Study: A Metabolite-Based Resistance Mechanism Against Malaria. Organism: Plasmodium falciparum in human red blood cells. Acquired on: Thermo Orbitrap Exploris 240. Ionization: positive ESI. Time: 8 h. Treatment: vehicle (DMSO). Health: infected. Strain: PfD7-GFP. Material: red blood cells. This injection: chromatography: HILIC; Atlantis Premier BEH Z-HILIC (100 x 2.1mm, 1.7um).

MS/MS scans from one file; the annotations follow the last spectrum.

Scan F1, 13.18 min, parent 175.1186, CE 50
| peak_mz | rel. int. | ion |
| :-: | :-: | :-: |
| 175.119 | 311 | C6H15N4O2+ precursor |
| 158.092 | 59 | C6H12N3O2+ |
| 130.097 | 108 | C5H12N3O+ |
| 116.071 | 245 | C5H10NO2+ (*CCCC(N)C(=O)O) |
| 70.065 | 999 | C4H8N+ |
| 60.056 | 387 |  |
Scan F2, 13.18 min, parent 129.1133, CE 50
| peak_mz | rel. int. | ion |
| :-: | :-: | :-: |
| 112.100 | 479 |  |
| 83.060 | 466 | C4H7N2+ |
| 70.065 | 999 | C4H8N+ |
| 62.980 | 259 |  |
| 47.910 | 238 |  |
Scan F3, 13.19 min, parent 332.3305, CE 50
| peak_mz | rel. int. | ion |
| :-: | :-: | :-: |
| 332.331 | 834 | C23H42N+ precursor |
| 240.268 | 242 | C16H34N+ |
| 91.054 | 999 | C7H7+ |
| 58.065 | 400 | C3H8N+ |

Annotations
F1 (175.1186): C6H14N4O2, seen as [M+H]+. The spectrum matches Arginine, N=C(N)NCCCC(N)C(=O)O (MSI level 2).
F2 (129.1133): The ion is C5H13N4+. Confidence 0.92.
Structure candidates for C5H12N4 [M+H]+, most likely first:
  1,2,6,9-tetrazaspiro[4.4]nonane, C1CC2(NCCN2)NN1, p=0.14
  5-(2-aminoethyl)-4,5-dihydro-1H-imidazol-2-amine, NCCC1CN=C(N)N1, p=0.07
  2,4,6,8-tetrazabicyclo[3.3.1]nonane, C1NC2CC(N1)NCN2, p=0.06
  2-pyrrolidin-3-ylguanidine, NC(N)=NC1CCNC1, p=0.04
  not listed, p=0.69
F3 (332.3305): The ion is C23H42N+.
